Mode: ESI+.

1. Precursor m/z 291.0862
strong (>30%): 139.0391 [C7H7O3+] 123.0444 [C7H7O2+]
medium (5-30%): 291.0863 [C15H15O6+ precursor] 207.0653 [C11H11O4+ loss of C4H4O2] 165.0547 [C9H9O3+] 161.0597 [C10H9O2+] 147.0441 [C9H7O2+]
weak (<5%): 179.0704 [C10H11O3+] 151.0391 [C8H7O3+] 119.0495 [C8H7O+] 95.0497 [C6H7O+]
-> Neutral formula C15H14O6 ([M+H]+); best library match epicatechin, SMILES Oc1cc(O)c2c(c1)OC(c1ccc(O)c(O)c1)C(O)C2. The spectrum does not separate it from 3`,4,4`,5,7-Pentahydroxyflavan (Oc1cc(O)c2c(c1)OC(c1ccc(O)c(O)c1)CC2O). Class: Phenylpropanoids and polyketides / Flavonoids.

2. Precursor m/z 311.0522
strong (>30%): 311.0525 [C15H12NaO6+ precursor]
medium (5-30%): 173.0212 [C8H6NaO3+]
weak (<5%): 84.9310 51.9403
-> The ion is C15H12NaO6+. This ion alone may not settle the call.

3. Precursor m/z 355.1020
strong (>30%): 163.0390 [C9H7O3+]
medium (5-30%): 145.0286 [C9H5O2+] 135.0443 [C8H7O2+]
weak (<5%): 117.0338 [C8H5O+]
-> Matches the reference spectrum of Chlorogenic Acid. Formula C16H18O9, ion [M+H]+, structure O=C(C=Cc1ccc(O)c(O)c1)OC1CC(O)(C(=O)O)CC(O)C1O. Ambiguous: Cryptochlorogenic acid (O=C(C=Cc1ccc(O)c(O)c1)OC1C(O)CC(O)(C(=O)O)CC1O) fits too. Class: Organooxygen compounds.

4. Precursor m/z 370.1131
strong (>30%): 179.0338 [C9H7O4+]
medium (5-30%): 353.0857 175.0607 [C7H11O5+] 161.0231 [C9H5O3+] 157.0494 [C7H9O4+] 151.0391 [C8H7O3+] 139.0392 [C7H7O3+] 133.0287 [C8H5O2+] 129.0548 [C6H9O3+] 111.0443 [C6H7O2+] 107.0494 [C7H7O+] 83.0497 [C5H7O+] 72.9266
weak (<5%): 95.0492 [C6H7O+]
-> Ion C16H20NO9+, likely [M+NH4]+ of C16H16O9; structure open.
Ranked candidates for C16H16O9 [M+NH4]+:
- Chlorogenoquinone (Not validated), O=C(C=CC1=CC(=O)C(=O)C=C1)OC1CC(O)(C(=O)O)CC(O)C1O, p=0.18
- other, p=0.82

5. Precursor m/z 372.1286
strong (>30%): 163.0389 [C9H7O3+]
weak (<5%): 145.0282 [C9H5O2+] 135.0440
-> Ion C16H22NO9+, likely [M+NH4]+ of C16H18O9; structure open. Class: Cinnamic acids and derivatives.
Ranked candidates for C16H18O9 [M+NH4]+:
- Chlorogenic Acid, O=C(C=Cc1ccc(O)c(O)c1)OC1CC(O)(C(=O)O)CC(O)C1O, p=0.10
- other, p=0.90

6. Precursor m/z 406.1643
strong (>30%): 259.1111 [C11H19N2O3S+]
medium (5-30%): 406.1644 [C16H28N3O7S+ precursor] 179.0486 [C5H11N2O3S+] 174.0949 [C8H16NOS+] 162.0220 [C5H8NO3S+] 157.0682 [C8H13OS+] 156.1018 [C8H14NO2+] 156.0840 [C8H14NS+] 130.0500 [C5H8NO3+] 116.0168 [C4H6NOS+] 98.0969 [C6H12N+] 84.0450 [C4H6NO+] 81.0706 [C6H9+] 76.0223 [C2H6NS+]
-> Ion C16H28N3O7S+, likely [M+H]+ of C16H27N3O7S; structure open. Class: Carboxylic acids and derivatives.
Ranked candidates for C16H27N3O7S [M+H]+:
- CCCC(CC=O)SCC(NC(=O)CCC(N)C(=O)O)C(=O)NCC(=O)O, p=0.37
- other, p=0.63

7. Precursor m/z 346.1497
strong (>30%): 145.0497 [C6H9O4+] 121.0651 [C8H9O+] 85.0291 [C4H5O2+]
medium (5-30%): 329.1222 167.0702 [C9H11O3+] 163.0602 [C6H11O5+] 139.0754 [C8H11O2+] 127.0392 [C6H7O3+] 109.0289 [C6H5O2+] 97.0290 [C5H5O2+] 91.0398 [C3H7O3+] 69.0343 [C4H5O+] 61.0293 [C2H5O2+]
weak (<5%): 149.0598 [C9H9O2+]
-> Ion C15H24NO8+, likely [M+NH4]+ of C15H20O8; structure open.
Ranked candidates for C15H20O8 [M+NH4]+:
- 3-phenyllactyl-glucose, O=C(OC1OC(CO)C(O)C(O)C1O)C(O)Cc1ccccc1, p=0.14
- O=C(O)C(Cc1ccccc1)OC1OC(CO)C(O)C(O)C1O (in silico), p=0.06
- O=C(O)C(COC1OC(CO)C(O)C(O)C1O)c1ccccc1, p=0.03
- other, p=0.77

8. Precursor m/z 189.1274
strong (>30%): 189.1276 [C13H17O+ precursor] 171.1168 [C13H15+ loss of H2O] 147.1170 [C11H15+ loss of C2H2O]
medium (5-30%): 159.1164 [C12H15+ loss of CH2O] 156.0935 [C12H12+•] 145.1015 [C11H13+ loss of C2H4O] 119.0858 [C9H11+ loss of C4H6O] 105.0706 [C8H9+ loss of C5H8O] 98.8628 92.9142 74.0810 67.9656
-> The ion is C13H17O+.

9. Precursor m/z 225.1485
strong (>30%): 123.1172 [C9H15+] 85.0291 [C4H5O2+]
medium (5-30%): 207.1380 [C13H19O2+ loss of H2O] 149.0966 [C10H13O+ loss of C3H8O2] 125.0601 [C7H9O2+] 121.1017 [C9H13+] 109.1016 [C8H13+] 81.0707 [C6H9+]
weak (<5%): 225.1491 [C13H21O3+ precursor] 189.1278 [C13H17O+ loss of 2 H2O] 147.1171 147.0805 107.0861 95.0862 [C7H11+]
-> The ion is C13H21O3+.

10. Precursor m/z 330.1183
strong (>30%): 177.0548 [C10H9O3+]
medium (5-30%): 145.0287 [C9H5O2+]
weak (<5%): 117.0337
-> The ion is C14H20NO8+. Class: Cinnamic acids and derivatives.

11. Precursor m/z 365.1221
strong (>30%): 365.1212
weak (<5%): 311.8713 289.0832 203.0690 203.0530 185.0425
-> Unassigned.

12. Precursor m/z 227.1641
strong (>30%): 227.1643 [C13H23O3+ precursor] 153.0910 [C9H13O2+ loss of C4H10O] 133.1014 [C10H13+ loss of C3H10O3] 99.0810 95.0497 [C6H7O+]
medium (5-30%): 209.1543 [C13H21O2+ loss of H2O] 173.1330 [C13H17+ loss of 3 H2O] 149.1326 [C11H17+ loss of C2H6O3] 139.1123 [C9H15O+ loss of C4H8O2] 127.0755 [C7H11O2+] 121.1017 [C9H13+] 109.0653 [C7H9O+] 107.0861 [C8H11+] 97.0653 [C6H9O+]
-> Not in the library, but it fragments like 7-methylidene-10-oxo-4-propan-2-ylundec-5-enoic acid (C=C(C=CC(CCC(=O)O)C(C)C)CCC(C)=O) offset by -26.0157 = -C2H2. Likely C13H22O3, observed as [M+H]+. The scaffold is a hypothesis.

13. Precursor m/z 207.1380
strong (>30%): 207.1381 [C13H19O2+ precursor] 189.1273 [C13H17O+ loss of H2O] 149.0962 [C10H13O+ loss of C3H6O] 147.1168 [C11H15+ loss of C2H4O2] 123.0808 [C8H11O+ loss of C5H8O] 119.0858 [C9H11+ loss of C4H8O2] 95.0861 [C7H11+]
medium (5-30%): 161.1324 [C12H17+ loss of CH2O2] 123.1171 [C9H15+ loss of C4H4O2] 121.1013 [C9H13+ loss of C4H6O2] 107.0858 [C8H11+] 105.0701 [C8H9+] 85.0291 [C4H5O2+] 67.0549 [C5H7+]
-> The ion is C13H19O2+.
Ranked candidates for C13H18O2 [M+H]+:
- 4-Oxo-b-ionone, CC(=O)C=CC1=C(C)C(=O)CCC1(C)C, p=0.08
- 3,5,5-trimethyl-4-[(E)-3-oxobut-1-enyl]cyclohex-2-en-1-one, CC(=O)C=CC1C(C)=CC(=O)CC1(C)C, p=0.05
- other, p=0.87

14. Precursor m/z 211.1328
strong (>30%): 151.1119 [C10H15O+ (*C1CCC(=O)C1CC=CCC)] 133.1013 [C10H13+ loss of C2H6O3]
medium (5-30%): 211.1327 [C12H19O3+ precursor] 193.1224 [C12H17O2+ loss of H2O] 175.1118 [C12H15O+ loss of 2 H2O] 155.0704 [C8H11O3+ (*CC1C(=O)CCC1CC(=O)O)] 147.1169 [C11H15+ loss of CH2O2 + H2O] 137.0599 [C8H9O2+ loss of C4H10O] 109.0651 [C7H9O+] 105.0703 [C8H9+] 95.0496 [C6H7O+] 93.0705 [C7H9+] 91.0550 [C7H7+] 69.0706 [C5H9+ (*CC=CCC)]
-> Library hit: Jasmonic acid; C12H18O3; [M+H]+; CCC=CCC1C(=O)CCC1CC(=O)O. Class: Lipids and lipid-like molecules > Fatty Acyls.

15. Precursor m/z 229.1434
strong (>30%): 193.1225 [C12H17O2+ loss of 2 H2O] 151.1118 [C10H15O+ loss of C2H6O3] 133.1012 [C10H13+ loss of C2H8O4] 109.1015 [C8H13+] 99.0809 [C6H11O+]
medium (5-30%): 211.1702 211.1329 [C12H19O3+ loss of H2O] 193.1581 175.1476 155.1068 [C9H15O2+ loss of C3H6O2] 135.1169 [C10H15+ loss of C2H6O4] 121.1009 [C9H13+] 95.0859 [C7H11+] 95.0497 [C6H7O+]
-> The ion is C12H21O4+.

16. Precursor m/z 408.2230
strong (>30%): 229.1436 [C12H21O4+] 211.1329 [C12H19O3+] 151.1119 [C10H15O+] 133.1013 [C10H13+]
medium (5-30%): 193.1225 [C12H17O2+] 175.1118 [C12H15O+] 155.0706 147.1167 [C11H15+]
weak (<5%): 211.1534 165.1279 [C11H17O+] 131.0858 [C10H11+] 105.0705 [C8H9+] 85.0290 [C4H5O2+] 69.0707 [C5H9+]
-> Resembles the [M+NH4]+ spectrum of 12:4+3O fatty acyl hexoside (O=C(O)CC1CCC(=O)C1CC=CCCOC1OC(CO)C(O)C(O)C1O, m/z 406.2072); the precursor differs by +H2. Ion C18H34NO9+, neutral C18H30O9. The link is tentative.

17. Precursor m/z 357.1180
strong (>30%): 177.0547 [C10H9O3+] 145.0284 [C9H5O2+]
medium (5-30%): 117.0336 [C8H5O+]
weak (<5%): 339.1068 321.0955 195.0653 163.0388 149.0596 147.0438 81.0336
-> Ion C16H21O9+, likely [M+H]+ of C16H20O9; structure open. Class: Cinnamic acids and derivatives.
Ranked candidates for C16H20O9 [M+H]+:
- Feruloyl Hexoside, COc1cc(C=CC(=O)OC2OC(CO)C(O)C(O)C2O)ccc1O, p=0.20
- HY-N2723, COc1cc(C=CC(=O)OCC2OC(O)C(O)C(O)C2O)ccc1O, p=0.08
- other, p=0.72

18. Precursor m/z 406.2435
strong (>30%): 259.1113 227.1641 [C13H23O3+] 209.1533 [C13H21O2+] 191.1428 [C13H19O+] 173.1323 [C13H17+] 167.1067 [C10H15O2+] 153.0911 [C9H13O2+] 149.1322 [C11H17+] 133.1009 [C10H13+] 123.1170 [C9H15+] 121.1015 [C9H13+] 109.0651 [C7H9O+] 83.0499 [C5H7O+]
medium (5-30%): 147.1167 [C11H15+]
-> Ion C19H36NO8+, likely [M+NH4]+ of C19H32O8; structure open.

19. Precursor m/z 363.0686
strong (>30%): 363.0685 [C15H16NaO9+ precursor] 201.0370 [C6H10NaO6+] 163.0389 [C9H7O3+]
medium (5-30%): 345.0571 185.0212 [C9H6NaO3+] 183.0264 [C6H8NaO5+] 155.0313 [C5H8NaO4+]
weak (<5%): 145.0287 [C9H5O2+]
-> Ion C15H16NaO9+, likely [M+Na]+ of C15H16O9; structure open. Class: Cinnamic acids and derivatives.

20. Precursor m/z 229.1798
strong (>30%): 135.1171 [C10H15+ loss of C3H10O3] 109.1015 [C8H13+] 99.0809 [C6H11O+]
medium (5-30%): 211.1691 [C13H23O2+ loss of H2O] 193.1587 [C13H21O+ loss of 2 H2O] 175.1479 [C13H19+ loss of 3 H2O] 155.1067 [C9H15O2+ loss of C4H10O] 153.1276 [C10H17O+ loss of C3H8O2] 137.0964 119.0858 [C9H11+] 107.0860 [C8H11+] 95.0859 [C7H11+] 95.0496 [C6H7O+] 93.0705 [C7H9+]
-> Ion C13H25O3+, likely [M+H]+ of C13H24O3; structure open.
